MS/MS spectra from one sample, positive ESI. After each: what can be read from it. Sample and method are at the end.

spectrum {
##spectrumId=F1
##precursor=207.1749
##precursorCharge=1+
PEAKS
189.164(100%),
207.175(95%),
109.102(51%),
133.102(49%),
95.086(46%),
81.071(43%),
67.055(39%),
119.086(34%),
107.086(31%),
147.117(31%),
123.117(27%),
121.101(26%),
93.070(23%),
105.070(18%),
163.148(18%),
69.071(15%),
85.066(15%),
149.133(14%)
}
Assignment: Ion formula C14H23O+; adduct and structure open. RT = 611 s.
Assigned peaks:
207.175 C14H23O+ (precursor)
189.164 C14H21+ loss of H2O
163.148 C12H19+ loss of C2H4O
149.133 C11H17+ loss of C3H6O
147.117 C11H15+ loss of C3H8O
133.102 C10H13+ loss of C4H10O
123.117 C9H15+ loss of C5H8O
121.101 C9H13+ loss of C5H10O
119.086 C9H11+ loss of C5H12O
109.102 C8H13+ loss of C6H10O
107.086 C8H11+
105.070 C8H9+
95.086 C7H11+
93.070 C7H9+
85.066 C5H9O+
81.071 C6H9+
69.071 C5H9+
67.055 C5H7+

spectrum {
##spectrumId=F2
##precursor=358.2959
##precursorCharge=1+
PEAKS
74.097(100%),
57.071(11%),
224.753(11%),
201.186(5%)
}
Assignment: Ion formula C20H40NO4+; adduct and structure open. RT = 611 s.
Assigned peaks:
201.186 C12H25O2+
74.097 C4H12N+
57.071 C4H9+

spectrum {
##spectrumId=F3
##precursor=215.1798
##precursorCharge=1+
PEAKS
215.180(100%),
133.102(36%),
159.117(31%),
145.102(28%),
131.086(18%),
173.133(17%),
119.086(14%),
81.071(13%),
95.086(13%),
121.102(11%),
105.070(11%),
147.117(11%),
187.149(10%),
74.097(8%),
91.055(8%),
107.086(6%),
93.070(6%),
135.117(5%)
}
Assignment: Ion formula C16H23+; adduct and structure open. RT = 677 s.
Assigned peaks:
215.180 C16H23+ (precursor)
187.149 C14H19+ loss of C2H4
173.133 C13H17+ loss of C3H6
159.117 C12H15+ loss of C4H8
147.117 C11H15+ loss of C5H8
145.102 C11H13+ loss of C5H10
135.117 C10H15+ loss of C6H8
133.102 C10H13+ loss of C6H10
131.086 C10H11+ loss of C6H12
121.102 C9H13+ loss of C7H10
119.086 C9H11+ loss of C7H12
107.086 C8H11+
105.070 C8H9+
95.086 C7H11+
93.070 C7H9+
91.055 C7H7+
81.071 C6H9+

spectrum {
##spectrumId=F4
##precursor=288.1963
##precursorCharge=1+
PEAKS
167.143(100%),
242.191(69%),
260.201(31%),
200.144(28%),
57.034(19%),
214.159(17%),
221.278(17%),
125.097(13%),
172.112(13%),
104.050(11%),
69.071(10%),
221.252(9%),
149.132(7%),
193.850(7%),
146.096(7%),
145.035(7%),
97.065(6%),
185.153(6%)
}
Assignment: Ion formula C18H26NO2+; adduct and structure open. RT = 675 s.
Assigned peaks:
260.201 C17H26NO+ loss of CO
242.191 C17H24N+ loss of CH2O2
214.159 C15H20N+ loss of C3H6O2
200.144 C14H18N+ loss of C4H8O2
172.112 C12H14N+
167.143 C11H19O+
149.132 C11H17+
146.096 C10H12N+
125.097 C8H13O+
104.050 C7H6N+
97.065 C6H9O+
69.071 C5H9+
57.034 C3H5O+

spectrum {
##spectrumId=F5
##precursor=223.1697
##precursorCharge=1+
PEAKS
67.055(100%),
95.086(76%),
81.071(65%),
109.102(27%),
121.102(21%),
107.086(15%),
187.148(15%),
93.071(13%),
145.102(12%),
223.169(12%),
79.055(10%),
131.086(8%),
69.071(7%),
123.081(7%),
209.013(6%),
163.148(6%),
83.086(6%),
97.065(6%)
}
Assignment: Ion formula C14H23O2+; adduct and structure open. RT = 621 s.
Assigned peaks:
223.169 C14H23O2+ (precursor)
187.148 C14H19+ loss of 2 H2O
163.148 C12H19+ loss of C2H4O2
145.102 C11H13+ loss of C3H10O2
123.081 C8H11O+
121.102 C9H13+
109.102 C8H13+
107.086 C8H11+
97.065 C6H9O+
95.086 C7H11+
93.071 C7H9+
83.086 C6H11+
81.071 C6H9+
79.055 C6H7+
69.071 C5H9+
67.055 C5H7+

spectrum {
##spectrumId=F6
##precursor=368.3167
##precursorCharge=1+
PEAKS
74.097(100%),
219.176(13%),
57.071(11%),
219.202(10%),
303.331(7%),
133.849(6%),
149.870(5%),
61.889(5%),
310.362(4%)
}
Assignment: Unassigned. RT = 646 s

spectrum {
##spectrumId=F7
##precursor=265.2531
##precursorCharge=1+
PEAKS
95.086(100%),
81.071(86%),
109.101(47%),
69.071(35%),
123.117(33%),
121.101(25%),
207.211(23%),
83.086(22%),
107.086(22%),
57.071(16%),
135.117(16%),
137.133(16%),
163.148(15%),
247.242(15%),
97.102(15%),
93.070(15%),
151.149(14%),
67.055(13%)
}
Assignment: C18H33O+; most likely C18H34O2 as [M+H-H2O]+. No structure assigned. Class: Fatty Acyls. RT = 656 s.
Assigned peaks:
247.242 C18H31+ loss of H2O
207.211 C15H27+ loss of C3H6O
163.148 C12H19+
151.149 C11H19+
137.133 C10H17+
135.117 C10H15+
123.117 C9H15+
121.101 C9H13+
109.101 C8H13+
107.086 C8H11+
97.102 C7H13+
95.086 C7H11+
93.070 C7H9+
83.086 C6H11+
81.071 C6H9+
69.071 C5H9+
67.055 C5H7+
57.071 C4H9+

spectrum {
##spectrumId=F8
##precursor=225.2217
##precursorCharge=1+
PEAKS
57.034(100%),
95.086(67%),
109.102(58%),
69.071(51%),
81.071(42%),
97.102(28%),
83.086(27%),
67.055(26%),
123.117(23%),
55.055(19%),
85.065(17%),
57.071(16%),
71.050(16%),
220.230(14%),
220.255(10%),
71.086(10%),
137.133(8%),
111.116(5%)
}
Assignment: Ion formula C15H29O+; adduct and structure open. RT = 691 s.
Assigned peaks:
137.133 C10H17+ loss of C5H12O
123.117 C9H15+
111.116 C8H15+
109.102 C8H13+
97.102 C7H13+
95.086 C7H11+
85.065 C5H9O+
83.086 C6H11+
81.071 C6H9+
71.086 C5H11+
71.050 C4H7O+
69.071 C5H9+
67.055 C5H7+
57.071 C4H9+
57.034 C3H5O+
55.055 C4H7+
Possible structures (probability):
Cyclopentadecanone, O=C1CCCCCCCCCCCCCC1 as [M+H]+, p=0.11
15-hydroxypentadecan-2-one, CC(=O)CCCCCCCCCCCCCO as [M+H-H2O]+, p=0.08
13-hydroxypentadecan-2-one, CCC(O)CCCCCCCCCCC(C)=O as [M+H-H2O]+, p=0.05
other, p=0.76

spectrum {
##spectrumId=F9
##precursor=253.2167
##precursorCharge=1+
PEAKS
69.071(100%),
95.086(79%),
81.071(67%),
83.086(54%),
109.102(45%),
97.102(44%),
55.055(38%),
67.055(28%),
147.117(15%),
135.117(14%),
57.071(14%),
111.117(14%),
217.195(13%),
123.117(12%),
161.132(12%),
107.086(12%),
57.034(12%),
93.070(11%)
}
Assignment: Ion formula C16H29O2+; adduct and structure open. RT = 599 s.
Assigned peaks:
217.195 C16H25+ loss of 2 H2O
135.117 C10H15+
123.117 C9H15+
111.117 C8H15+
109.102 C8H13+
107.086 C8H11+
97.102 C7H13+
95.086 C7H11+
93.070 C7H9+
83.086 C6H11+
81.071 C6H9+
69.071 C5H9+
67.055 C5H7+
57.071 C4H9+
57.034 C3H5O+
55.055 C4H7+

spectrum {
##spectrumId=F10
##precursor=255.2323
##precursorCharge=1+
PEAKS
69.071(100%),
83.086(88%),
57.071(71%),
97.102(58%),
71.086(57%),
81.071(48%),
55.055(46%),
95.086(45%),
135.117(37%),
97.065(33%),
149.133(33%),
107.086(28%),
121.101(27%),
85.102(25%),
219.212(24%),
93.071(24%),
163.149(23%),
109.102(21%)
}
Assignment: Ion formula C16H31O2+; adduct and structure open. Class: Fatty Acyls. RT = 689 s.
Assigned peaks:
219.212 C16H27+ loss of 2 H2O
135.117 C10H15+
121.101 C9H13+
109.102 C8H13+
107.086 C8H11+
97.102 C7H13+
97.065 C6H9O+
95.086 C7H11+
93.071 C7H9+
85.102 C6H13+
83.086 C6H11+
81.071 C6H9+
71.086 C5H11+
69.071 C5H9+
57.071 C4H9+
55.055 C4H7+

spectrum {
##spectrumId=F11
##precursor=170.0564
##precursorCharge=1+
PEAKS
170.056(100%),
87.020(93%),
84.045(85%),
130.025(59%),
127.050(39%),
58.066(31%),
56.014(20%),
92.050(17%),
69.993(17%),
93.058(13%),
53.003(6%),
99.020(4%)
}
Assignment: C6H8N3O3+; most likely C6H7N3O3 as [M+H]+. No structure assigned. RT = 660 s.
Assigned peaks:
170.056 C6H8N3O3+ (precursor)
130.025 C3H4N3O3+ loss of C3H4
127.050 C5H7N2O2+ loss of HNCO
87.020 C2H3N2O2+ loss of C4H5NO
84.045 C4H6NO+ loss of C2H2N2O2
69.993 C2NO2+
58.066 C3H8N+
56.014 C2H2NO+
53.003 C3HO+
Possible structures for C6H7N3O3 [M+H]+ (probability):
6-prop-2-enoxy-1H-1,3,5-triazine-2,4-dione, C=CCOc1nc(=O)[nH]c(=O)[nH]1, p=0.12
1-prop-2-enyl-1,3,5-triazinane-2,4,6-trione, C=CCn1c(=O)[nH]c(=O)[nH]c1=O, p=0.12
other, p=0.76

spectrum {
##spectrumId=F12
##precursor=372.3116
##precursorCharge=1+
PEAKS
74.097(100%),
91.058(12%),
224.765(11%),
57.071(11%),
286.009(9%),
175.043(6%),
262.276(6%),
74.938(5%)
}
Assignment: Ion formula C21H42NO4+; adduct and structure open. RT = 668 s.
Assigned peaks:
74.097 C4H12N+
57.071 C4H9+

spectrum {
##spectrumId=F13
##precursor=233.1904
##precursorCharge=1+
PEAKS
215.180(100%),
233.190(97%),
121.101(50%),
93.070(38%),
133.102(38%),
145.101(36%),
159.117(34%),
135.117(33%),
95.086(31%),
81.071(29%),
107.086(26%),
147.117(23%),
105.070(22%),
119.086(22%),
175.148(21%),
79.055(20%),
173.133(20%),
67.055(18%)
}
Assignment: Ion formula C16H25O+; adduct and structure open. RT = 677 s.
Assigned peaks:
233.190 C16H25O+ (precursor)
215.180 C16H23+ loss of H2O
175.148 C13H19+ loss of C3H6O
173.133 C13H17+ loss of C3H8O
159.117 C12H15+ loss of C4H10O
147.117 C11H15+ loss of C5H10O
145.101 C11H13+ loss of C5H12O
135.117 C10H15+ loss of C6H10O
133.102 C10H13+
121.101 C9H13+
119.086 C9H11+
107.086 C8H11+
105.070 C8H9+
95.086 C7H11+
93.070 C7H9+
81.071 C6H9+
79.055 C6H7+
67.055 C5H7+

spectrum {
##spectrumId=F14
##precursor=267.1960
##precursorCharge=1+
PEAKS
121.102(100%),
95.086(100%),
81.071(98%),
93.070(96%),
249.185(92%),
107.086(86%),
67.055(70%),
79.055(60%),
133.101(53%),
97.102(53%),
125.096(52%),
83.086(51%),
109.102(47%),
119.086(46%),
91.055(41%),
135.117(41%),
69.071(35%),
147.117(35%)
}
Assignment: Ion formula C16H27O3+; adduct and structure open. RT = 619 s.
Assigned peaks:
249.185 C16H25O2+ loss of H2O
147.117 C11H15+
135.117 C10H15+
133.101 C10H13+
125.096 C8H13O+
121.102 C9H13+
119.086 C9H11+
109.102 C8H13+
107.086 C8H11+
97.102 C7H13+
95.086 C7H11+
93.070 C7H9+
91.055 C7H7+
83.086 C6H11+
81.071 C6H9+
79.055 C6H7+
69.071 C5H9+
67.055 C5H7+

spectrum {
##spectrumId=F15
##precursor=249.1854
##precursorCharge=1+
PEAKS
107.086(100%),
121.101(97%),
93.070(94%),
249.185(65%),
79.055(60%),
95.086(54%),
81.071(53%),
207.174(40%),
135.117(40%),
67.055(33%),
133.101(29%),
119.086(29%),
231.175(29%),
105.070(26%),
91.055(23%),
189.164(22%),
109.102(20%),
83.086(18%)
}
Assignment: Ion formula C16H25O2+; adduct and structure open. Co-elutes with F14, which gives this ion as a fragment: possibly formed in the source. RT = 619 s.
Assigned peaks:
249.185 C16H25O2+ (precursor)
231.175 C16H23O+ loss of H2O
207.174 C14H23O+ loss of C2H2O
189.164 C14H21+ loss of C2H4O2
135.117 C10H15+
133.101 C10H13+
121.101 C9H13+
119.086 C9H11+
109.102 C8H13+
107.086 C8H11+
105.070 C8H9+
95.086 C7H11+
93.070 C7H9+
91.055 C7H7+
83.086 C6H11+
81.071 C6H9+
79.055 C6H7+
67.055 C5H7+

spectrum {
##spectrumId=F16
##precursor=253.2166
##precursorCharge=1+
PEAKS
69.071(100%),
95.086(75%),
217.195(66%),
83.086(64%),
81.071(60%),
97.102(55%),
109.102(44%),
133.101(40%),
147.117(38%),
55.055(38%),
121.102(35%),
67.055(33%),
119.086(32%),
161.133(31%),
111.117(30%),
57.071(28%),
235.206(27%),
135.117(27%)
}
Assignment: Ion formula C16H29O2+; adduct and structure open. Class: Fatty Acyls. RT = 670 s.
Assigned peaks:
235.206 C16H27O+ loss of H2O
217.195 C16H25+ loss of 2 H2O
135.117 C10H15+
133.101 C10H13+
121.102 C9H13+
119.086 C9H11+
111.117 C8H15+
109.102 C8H13+
97.102 C7H13+
95.086 C7H11+
83.086 C6H11+
81.071 C6H9+
69.071 C5H9+
67.055 C5H7+
57.071 C4H9+
55.055 C4H7+

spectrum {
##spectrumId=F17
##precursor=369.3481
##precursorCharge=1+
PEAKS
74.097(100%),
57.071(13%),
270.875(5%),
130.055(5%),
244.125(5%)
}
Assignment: Ion formula C22H45N2O2+; adduct and structure open. RT = 677 s.
Assigned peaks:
74.097 C4H12N+
57.071 C4H9+

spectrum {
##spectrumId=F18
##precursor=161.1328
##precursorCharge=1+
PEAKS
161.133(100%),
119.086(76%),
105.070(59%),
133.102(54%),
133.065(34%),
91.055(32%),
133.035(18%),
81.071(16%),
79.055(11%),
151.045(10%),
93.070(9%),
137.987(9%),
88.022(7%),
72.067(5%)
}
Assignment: Ion formula C12H17+; adduct and structure open. RT = 667 s.
Assigned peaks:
161.133 C12H17+ (precursor)
133.102 C10H13+ loss of C2H4
119.086 C9H11+ loss of C3H6
105.070 C8H9+ loss of C4H8
93.070 C7H9+ loss of C5H8
91.055 C7H7+ loss of C5H10
81.071 C6H9+ loss of C6H8
79.055 C6H7+ loss of C6H10
Possible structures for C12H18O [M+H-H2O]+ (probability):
1-ethenyl-2-methyl-5-prop-1-en-2-ylcyclohex-2-en-1-ol, C=CC1(O)CC(C(=C)C)CC=C1C, p=0.06
CC1(C)C2CC=C(C3(O)CC3)C1C2, p=0.06
3-(6,6-dimethyl-2-bicyclo[3.1.1]hept-2-enyl)prop-2-en-1-ol, CC1(C)C2CC=C(C=CCO)C1C2, p=0.04
4,7-dimethyl-2,3,4,4a,5,6-hexahydronaphthalen-2-ol, CC1=CC2=CC(O)CC(C)C2CC1, p=0.03
other, p=0.81

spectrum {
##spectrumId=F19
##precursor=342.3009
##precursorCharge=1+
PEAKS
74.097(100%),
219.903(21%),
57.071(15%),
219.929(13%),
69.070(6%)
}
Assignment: Ion formula C20H40NO3+; adduct and structure open. RT = 677 s.
Assigned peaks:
74.097 C4H12N+
69.070 C5H9+
57.071 C4H9+
Possible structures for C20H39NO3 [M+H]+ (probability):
16-(butylamino)-16-oxohexadecanoic acid, CCCCNC(=O)CCCCCCCCCCCCCCC(=O)O, p=0.12
other, p=0.88

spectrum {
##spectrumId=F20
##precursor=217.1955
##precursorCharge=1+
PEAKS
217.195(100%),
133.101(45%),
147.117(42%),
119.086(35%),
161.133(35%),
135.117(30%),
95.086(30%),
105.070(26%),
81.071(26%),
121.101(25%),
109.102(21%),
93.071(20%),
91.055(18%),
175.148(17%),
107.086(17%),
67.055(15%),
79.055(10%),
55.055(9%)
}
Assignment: Ion formula C16H25+; adduct and structure open. RT = 670 s.
Assigned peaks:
217.195 C16H25+ (precursor)
175.148 C13H19+ loss of C3H6
161.133 C12H17+ loss of C4H8
147.117 C11H15+ loss of C5H10
135.117 C10H15+ loss of C6H10
133.101 C10H13+ loss of C6H12
121.101 C9H13+ loss of C7H12
119.086 C9H11+ loss of C7H14
109.102 C8H13+
107.086 C8H11+
105.070 C8H9+
95.086 C7H11+
93.071 C7H9+
91.055 C7H7+
81.071 C6H9+
79.055 C6H7+
67.055 C5H7+
55.055 C4H7+

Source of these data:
Organism or sample type: Synechococcus elongatus
Acquired on: Q Exactive HF
Treatment: CutA protein flow injection
Genotype: cutA knockout
Extract: 20% methanol
Data set: Native metabolomics of E.coli CutA with cell extracts of E.coli and S.elongatus WT and deltaCutA
